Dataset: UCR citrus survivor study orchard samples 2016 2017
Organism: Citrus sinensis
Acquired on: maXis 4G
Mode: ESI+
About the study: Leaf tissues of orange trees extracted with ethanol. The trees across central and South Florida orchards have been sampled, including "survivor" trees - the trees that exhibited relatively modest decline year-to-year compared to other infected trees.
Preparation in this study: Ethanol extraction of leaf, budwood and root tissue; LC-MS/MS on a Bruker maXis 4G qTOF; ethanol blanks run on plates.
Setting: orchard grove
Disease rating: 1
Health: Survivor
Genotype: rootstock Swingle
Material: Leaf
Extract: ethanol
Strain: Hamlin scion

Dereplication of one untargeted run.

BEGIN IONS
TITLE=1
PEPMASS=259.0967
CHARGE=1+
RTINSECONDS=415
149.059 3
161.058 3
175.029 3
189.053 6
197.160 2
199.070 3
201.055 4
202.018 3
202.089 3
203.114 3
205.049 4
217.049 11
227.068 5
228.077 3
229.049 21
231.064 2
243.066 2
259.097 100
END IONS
Ion formula C15H15O4+; adduct and structure open. Confidence 1.00.
Annotated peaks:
  259.097: C15H15O4+ (precursor)
  243.066: C14H11O4+
  231.064: C13H11O4+
  229.049: C13H9O4+
  227.068: C14H11O3+
  217.049: C12H9O4+
  205.049: C11H9O4+
  201.055: C12H9O3+
  189.053: C11H9O3+
  161.058: C10H9O2+
  149.059: C9H9O2+

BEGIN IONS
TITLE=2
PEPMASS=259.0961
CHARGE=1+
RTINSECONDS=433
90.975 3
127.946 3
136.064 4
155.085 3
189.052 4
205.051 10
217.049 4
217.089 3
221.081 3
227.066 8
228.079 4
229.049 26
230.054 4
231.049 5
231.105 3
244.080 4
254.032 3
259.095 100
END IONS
Ion formula C15H15O4+; adduct and structure open. Confidence 0.93.
Annotated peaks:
  259.095: C15H15O4+ (precursor)
  229.049: C13H9O4+
  221.081: C12H13O4+
  217.049: C12H9O4+
  205.051: C11H9O4+
  155.085: C12H11+

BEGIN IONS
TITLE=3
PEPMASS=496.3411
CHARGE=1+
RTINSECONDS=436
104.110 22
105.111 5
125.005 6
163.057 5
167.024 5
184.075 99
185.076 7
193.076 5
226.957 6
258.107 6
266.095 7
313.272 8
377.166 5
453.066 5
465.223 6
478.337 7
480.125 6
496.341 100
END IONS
Ion formula C24H51NO7P+; adduct and structure open. Likely class: Glycerophospholipids. Confidence 0.98.
Annotated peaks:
  496.341: C24H51NO7P+ (precursor)
  313.272: C19H37O3+

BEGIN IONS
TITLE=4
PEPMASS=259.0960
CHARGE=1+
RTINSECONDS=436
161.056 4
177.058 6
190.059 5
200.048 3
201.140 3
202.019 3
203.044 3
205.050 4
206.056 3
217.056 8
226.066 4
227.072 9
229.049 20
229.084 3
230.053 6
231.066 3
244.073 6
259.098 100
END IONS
Ion formula C15H15O4+; adduct and structure open. Confidence 0.98.
Annotated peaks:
  259.098: C15H15O4+ (precursor)
  231.066: C13H11O4+
  229.084: C14H13O3+
  229.049: C13H9O4+
  227.072: C14H11O3+
  205.050: C11H9O4+
Ranked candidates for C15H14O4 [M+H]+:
  5-Methoxyseselin, COc1cc2c(c3oc(=O)ccc13)C=CC(C)(C)O2 (0.10)
  Luvangetin, COc1c2c(cc3ccc(=O)oc13)C=CC(C)(C)O2 (0.03)
  9-methoxy-2-propan-2-ylfuro[3,2-g]chromen-7-one, COc1c2oc(C(C)C)cc2cc2ccc(=O)oc12 (0.03)
  something else (0.84)

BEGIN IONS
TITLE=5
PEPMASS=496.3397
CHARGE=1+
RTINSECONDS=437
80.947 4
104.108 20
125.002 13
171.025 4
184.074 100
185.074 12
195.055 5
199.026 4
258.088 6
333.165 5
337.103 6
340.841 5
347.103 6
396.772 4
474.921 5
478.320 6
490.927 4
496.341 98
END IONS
Fragments are those of a lysophosphatidylcholine. Mass fits LPC 16:0, C24H50NO7P, as [M+H]+. Branching and the place of the chain on the backbone are not determined.
Annotated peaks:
  496.341: C24H51NO7P+ (precursor)
  258.088: C11H17NO4P+
  104.108: C5H14NO+

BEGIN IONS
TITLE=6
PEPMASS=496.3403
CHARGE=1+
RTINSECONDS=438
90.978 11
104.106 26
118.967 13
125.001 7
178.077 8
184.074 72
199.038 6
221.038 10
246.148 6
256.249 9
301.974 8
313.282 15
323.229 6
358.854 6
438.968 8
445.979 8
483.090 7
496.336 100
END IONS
lysophosphatidylcholine; LPC 16:0; C24H50NO7P; [M+H]+. The spectrum gives chain length, not branching or attachment site.
Annotated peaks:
  496.336: C24H51NO7P+ (precursor)
  246.148: C15H20NO2+
  184.074: C5H15NO4P+
  104.106: C5H14NO+

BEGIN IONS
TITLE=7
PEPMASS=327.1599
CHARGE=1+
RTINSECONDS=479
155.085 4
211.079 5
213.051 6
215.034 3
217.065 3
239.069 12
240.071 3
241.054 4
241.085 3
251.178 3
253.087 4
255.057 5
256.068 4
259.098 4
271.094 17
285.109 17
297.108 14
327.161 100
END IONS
Ion formula C20H23O4+; adduct and structure open. Confidence 0.97.
Annotated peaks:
  327.161: C20H23O4+ (precursor)
  285.109: C17H17O4+
  271.094: C16H15O4+
  259.098: C15H15O4+
  253.087: C16H13O3+
  241.085: C15H13O3+
  239.069: C15H11O3+
  215.034: C12H7O4+
  155.085: C12H11+
Ranked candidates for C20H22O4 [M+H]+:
  Dentatin, C=CC(C)(C)c1c2c(c(OC)c3ccc(=O)oc13)C=CC(C)(C)O2 (0.24)
  Dehydrodieugenol, C=CCc1cc(OC)c(O)c(-c2cc(CC=C)cc(OC)c2O)c1 (0.10)
  C=CCc1cc(OC)c(O)c(-c2cc(CC=C)c(O)c(OC)c2)c1 (0.08)
  something else (0.58)

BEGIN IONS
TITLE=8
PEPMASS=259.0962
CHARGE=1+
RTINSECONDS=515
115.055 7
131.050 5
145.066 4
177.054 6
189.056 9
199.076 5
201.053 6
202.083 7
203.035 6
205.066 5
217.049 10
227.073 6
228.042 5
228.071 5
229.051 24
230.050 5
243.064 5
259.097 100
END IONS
Ion formula C15H15O4+; adduct and structure open. Confidence 1.00.
Annotated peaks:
  259.097: C15H15O4+ (precursor)
  243.064: C14H11O4+
  229.051: C13H9O4+
  217.049: C12H9O4+
  203.035: C11H7O4+
  201.053: C12H9O3+
  199.076: C13H11O2+
  189.056: C11H9O3+
  177.054: C10H9O3+
  131.050: C9H7O+
  115.055: C9H7+
Ranked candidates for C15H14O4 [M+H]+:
  Xanthoxyletin, COc1c2c(cc3oc(=O)ccc13)OC(C)(C)C=C2 (0.14)
  Alloxanthoxyletin, COc1cc2oc(=O)ccc2c2c1C=CC(C)(C)O2 (0.06)
  5-Methoxyseselin, COc1cc2c(c3oc(=O)ccc13)C=CC(C)(C)O2 (0.05)
  something else (0.75)

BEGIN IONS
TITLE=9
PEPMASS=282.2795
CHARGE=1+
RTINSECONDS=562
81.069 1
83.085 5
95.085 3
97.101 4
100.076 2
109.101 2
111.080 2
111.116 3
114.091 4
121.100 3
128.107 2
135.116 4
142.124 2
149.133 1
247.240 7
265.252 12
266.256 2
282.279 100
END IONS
C18H35NO, seen as [M+H]+: FA 18:1 amide. The chain is known only by its carbons and double bonds. Compound class: fatty acid amide.
Annotated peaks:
  282.279: C18H36NO+ (precursor)
  265.252: C18H33O+
  247.240: C18H31+
  149.133: C11H17+
  135.116: C10H15+
  128.107: C7H14NO+
  121.100: C9H13+
  114.091: C6H12NO+
  111.116: C8H15+
  111.080: C7H11O+
  109.101: C8H13+
  100.076: C5H10NO+
  97.101: C7H13+
  95.085: C7H11+
  83.085: C6H11+
  81.069: C6H9+

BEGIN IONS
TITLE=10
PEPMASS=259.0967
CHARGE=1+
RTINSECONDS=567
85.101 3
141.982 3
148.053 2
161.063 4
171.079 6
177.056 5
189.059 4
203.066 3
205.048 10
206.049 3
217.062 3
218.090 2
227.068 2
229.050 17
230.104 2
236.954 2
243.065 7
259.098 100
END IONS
Ion formula C15H15O4+; adduct and structure open. Confidence 0.99.
Annotated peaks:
  259.098: C15H15O4+ (precursor)
  243.065: C14H11O4+
  229.050: C13H9O4+
  227.068: C14H11O3+
  205.048: C11H9O4+
  177.056: C10H9O3+
  171.079: C12H11O+

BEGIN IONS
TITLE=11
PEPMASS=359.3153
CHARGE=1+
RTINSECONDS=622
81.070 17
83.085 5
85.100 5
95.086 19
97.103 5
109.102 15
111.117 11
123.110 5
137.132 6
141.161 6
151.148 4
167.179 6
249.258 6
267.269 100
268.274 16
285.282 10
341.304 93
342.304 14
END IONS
Ion formula C21H43O4+; adduct and structure open. Likely class: Glycerolipids. Confidence 1.00.
Annotated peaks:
  341.304: C21H41O3+
  267.269: C18H35O+
  249.258: C18H33+
  167.179: C12H23+
  137.132: C10H17+
  111.117: C8H15+
  109.102: C8H13+
  95.086: C7H11+
  83.085: C6H11+
  81.070: C6H9+

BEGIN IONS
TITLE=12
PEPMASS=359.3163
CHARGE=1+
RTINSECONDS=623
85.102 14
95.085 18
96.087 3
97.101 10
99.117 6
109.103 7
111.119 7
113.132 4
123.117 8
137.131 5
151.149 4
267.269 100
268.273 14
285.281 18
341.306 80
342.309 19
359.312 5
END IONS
Ion formula C21H43O4+; adduct and structure open. Likely class: Glycerolipids. Confidence 1.00.
Annotated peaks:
  359.312: C21H43O4+ (precursor)
  341.306: C21H41O3+
  267.269: C18H35O+
  151.149: C11H19+
  137.131: C10H17+
  123.117: C9H15+
  113.132: C8H17+
  99.117: C7H15+
  97.101: C7H13+
  95.085: C7H11+
  85.102: C6H13+

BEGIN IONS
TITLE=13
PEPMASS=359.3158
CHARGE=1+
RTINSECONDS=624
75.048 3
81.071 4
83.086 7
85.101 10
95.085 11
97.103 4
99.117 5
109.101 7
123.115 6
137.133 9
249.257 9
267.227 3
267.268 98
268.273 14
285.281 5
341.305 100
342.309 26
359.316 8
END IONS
Ion formula C21H43O4+; adduct and structure open. Likely class: Glycerolipids. Confidence 1.00.
Annotated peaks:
  359.316: C21H43O4+ (precursor)
  341.305: C21H41O3+
  285.281: C18H37O2+
  267.268: C18H35O+
  249.257: C18H33+
  137.133: C10H17+
  123.115: C9H15+
  109.101: C8H13+
  99.117: C7H15+
  95.085: C7H11+
  85.101: C6H13+
  83.086: C6H11+

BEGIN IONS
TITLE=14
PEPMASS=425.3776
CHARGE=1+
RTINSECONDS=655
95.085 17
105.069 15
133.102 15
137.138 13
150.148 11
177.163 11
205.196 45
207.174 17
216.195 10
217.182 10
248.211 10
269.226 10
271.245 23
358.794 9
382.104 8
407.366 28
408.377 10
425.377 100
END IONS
Ion formula C30H49O+; adduct and structure open. Confidence 0.91.
Annotated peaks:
  425.377: C30H49O+ (precursor)
  407.366: C30H47+
  269.226: C20H29+
  207.174: C14H23O+
  205.196: C15H25+
  177.163: C13H21+
  133.102: C10H13+
  105.069: C8H9+
  95.085: C7H11+

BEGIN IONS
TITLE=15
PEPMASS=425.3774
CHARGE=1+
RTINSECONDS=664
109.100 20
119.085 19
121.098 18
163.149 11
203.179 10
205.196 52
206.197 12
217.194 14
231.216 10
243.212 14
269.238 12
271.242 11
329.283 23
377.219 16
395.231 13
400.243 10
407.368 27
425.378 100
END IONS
Ion formula C30H49O+; adduct and structure open. Confidence 0.99.
Annotated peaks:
  425.378: C30H49O+ (precursor)
  407.368: C30H47+
  329.283: C23H37O+
  271.242: C20H31+
  243.212: C18H27+
  217.194: C16H25+
  205.196: C15H25+
  203.179: C15H23+
  163.149: C12H19+
  119.085: C9H11+
  109.100: C8H13+
Ranked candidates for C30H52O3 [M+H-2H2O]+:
  Protopanaxadiol, CC(C)=CCCC(C)(O)C1CCC2(C)C1C(O)CC1C3(C)CCC(O)C(C)(C)C3CCC12C (0.20)
  something else (0.80)

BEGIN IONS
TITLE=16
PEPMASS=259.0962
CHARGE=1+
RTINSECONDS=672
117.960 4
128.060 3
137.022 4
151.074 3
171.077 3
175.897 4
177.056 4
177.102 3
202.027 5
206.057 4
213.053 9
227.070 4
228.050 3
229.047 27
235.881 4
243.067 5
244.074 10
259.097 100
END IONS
C15H15O4+; most likely C15H14O4 as [M+H]+. No structure assigned. Confidence 0.76.
Annotated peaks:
  259.097: C15H15O4+ (precursor)
  243.067: C14H11O4+
  229.047: C13H9O4+
  227.070: C14H11O3+
  213.053: C13H9O3+
  177.056: C10H9O3+
  151.074: C9H11O2+
  137.022: C7H5O3+
Ranked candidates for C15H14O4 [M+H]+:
  5-Methoxyseselin, COc1cc2c(c3oc(=O)ccc13)C=CC(C)(C)O2 (0.24)
  Xanthoxyletin, COc1c2c(cc3oc(=O)ccc13)OC(C)(C)C=C2 (0.13)
  Luvangetin, COc1c2c(cc3ccc(=O)oc13)C=CC(C)(C)O2 (0.05)
  something else (0.58)

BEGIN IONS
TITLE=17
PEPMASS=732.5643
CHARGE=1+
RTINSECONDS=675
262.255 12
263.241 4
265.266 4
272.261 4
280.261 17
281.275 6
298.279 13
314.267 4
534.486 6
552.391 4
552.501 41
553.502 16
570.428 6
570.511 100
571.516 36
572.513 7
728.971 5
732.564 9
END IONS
C40H78NO10+; most likely C40H77NO10 as [M+H]+. No structure assigned. Likely class: Sphingolipids. Confidence 0.95.
Annotated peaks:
  732.564: C40H78NO10+ (precursor)
  570.511: C34H68NO5+
  552.501: C34H66NO4+
  534.486: C34H64NO3+
  314.267: C18H36NO3+
  280.261: C18H34NO+
  262.255: C18H32N+

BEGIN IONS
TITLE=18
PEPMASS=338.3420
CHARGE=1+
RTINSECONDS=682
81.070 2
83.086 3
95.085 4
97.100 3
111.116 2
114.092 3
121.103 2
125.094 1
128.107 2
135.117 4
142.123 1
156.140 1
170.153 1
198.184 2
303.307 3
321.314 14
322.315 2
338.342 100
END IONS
[M+H]+ of FA 22:1 amide, C22H43NO. Confidence 0.95.
Annotated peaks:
  338.342: C22H44NO+ (precursor)
  321.314: C22H41O+
  198.184: C12H24NO+
  170.153: C10H20NO+
  142.123: C8H16NO+
  135.117: C10H15+
  128.107: C7H14NO+
  114.092: C6H12NO+
  111.116: C8H15+
  97.100: C7H13+
  95.085: C7H11+
  83.086: C6H11+
  81.070: C6H9+

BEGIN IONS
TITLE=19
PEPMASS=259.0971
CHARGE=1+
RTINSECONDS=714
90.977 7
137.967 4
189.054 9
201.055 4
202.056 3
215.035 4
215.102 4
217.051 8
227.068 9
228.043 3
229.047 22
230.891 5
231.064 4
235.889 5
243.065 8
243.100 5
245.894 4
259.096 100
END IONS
Ion formula C15H15O4+; adduct and structure open. Likely class: Coumarins and derivatives. Confidence 1.00.
Annotated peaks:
  259.096: C15H15O4+ (precursor)
  243.065: C14H11O4+
  231.064: C13H11O4+
  229.047: C13H9O4+
  227.068: C14H11O3+
  217.051: C12H9O4+
  215.035: C12H7O4+
  201.055: C12H9O3+
  189.054: C11H9O3+
Ranked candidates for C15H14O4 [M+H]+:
  Xanthoxyletin, COc1c2c(cc3oc(=O)ccc13)OC(C)(C)C=C2 (0.25)
  Alloxanthoxyletin, COc1cc2oc(=O)ccc2c2c1C=CC(C)(C)O2 (0.08)
  5-Methoxyseselin, COc1cc2c(c3oc(=O)ccc13)C=CC(C)(C)O2 (0.07)
  5-methoxy-2,2-dimethylpyrano[3,2-h]chromen-9-one, COc1cc2ccc(=O)oc2c2c1C=CC(C)(C)O2 (0.06)
  something else (0.54)

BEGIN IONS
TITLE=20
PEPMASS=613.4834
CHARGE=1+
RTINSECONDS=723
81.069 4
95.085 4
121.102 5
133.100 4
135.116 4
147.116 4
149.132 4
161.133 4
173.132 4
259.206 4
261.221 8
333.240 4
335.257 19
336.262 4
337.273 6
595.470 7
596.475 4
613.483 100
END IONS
C39H65O5+; most likely C39H64O5 as [M+H]+. No structure assigned. Likely class: Glycerolipids. Confidence 0.94.
Annotated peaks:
  613.483: C39H65O5+ (precursor)
  595.470: C39H63O4+
  337.273: C21H37O3+
  335.257: C21H35O3+
  333.240: C21H33O3+
  261.221: C18H29O+
  259.206: C18H27O+
  173.132: C13H17+
  161.133: C12H17+
  149.132: C11H17+
  147.116: C11H15+
  135.116: C10H15+
  133.100: C10H13+
  121.102: C9H13+
  95.085: C7H11+
  81.069: C6H9+

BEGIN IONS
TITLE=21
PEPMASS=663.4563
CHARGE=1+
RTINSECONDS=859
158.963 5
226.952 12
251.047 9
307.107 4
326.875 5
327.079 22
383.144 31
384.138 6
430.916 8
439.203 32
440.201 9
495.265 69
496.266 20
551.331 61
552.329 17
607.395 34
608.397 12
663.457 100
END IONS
Tentative: Tris(2,4-di-tert-butylphenyl)phosphate (C42H63O4P, [M+H]+), CC(C)(C)c1ccc(OP(=O)(Oc2ccc(C(C)(C)C)cc2C(C)(C)C)Oc2ccc(C(C)(C)C)cc2C(C)(C)C)c(C(C)(C)C)c1, or a close isomer. Class: Organic acids and derivatives > Organic phosphoric acids and derivatives.
Annotated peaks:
  663.457: C42H64O4P+ (precursor)
  607.395: C38H56O4P+
  551.331: C34H48O4P+
  495.265: C30H40O4P+
  439.203: C26H32O4P+

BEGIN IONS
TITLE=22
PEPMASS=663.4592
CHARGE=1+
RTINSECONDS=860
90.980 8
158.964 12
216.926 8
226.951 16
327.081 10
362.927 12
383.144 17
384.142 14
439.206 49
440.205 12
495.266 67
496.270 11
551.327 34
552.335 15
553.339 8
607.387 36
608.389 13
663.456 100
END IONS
Level 3: C42H63O4P | [M+H]+ | Tris(2,4-di-tert-butylphenyl)phosphate or isomer | CC(C)(C)c1ccc(OP(=O)(Oc2ccc(C(C)(C)C)cc2C(C)(C)C)Oc2ccc(C(C)(C)C)cc2C(C)(C)C)c(C(C)(C)C)c1. Compound class: Organic phosphoric acids and derivatives.
Annotated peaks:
  663.456: C42H64O4P+ (precursor)
  607.387: C38H56O4P+
  551.327: C34H48O4P+
  495.266: C30H40O4P+
  439.206: C26H32O4P+
  383.144: C22H24O4P+

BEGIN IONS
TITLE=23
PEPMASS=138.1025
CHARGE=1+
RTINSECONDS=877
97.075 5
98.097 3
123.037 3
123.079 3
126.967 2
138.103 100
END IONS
Ion formula C7H12N3+; adduct and structure open. Confidence 0.98.
Annotated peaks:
  138.103: C7H12N3+ (precursor)
  98.097: C6H12N+
  97.075: C5H9N2+
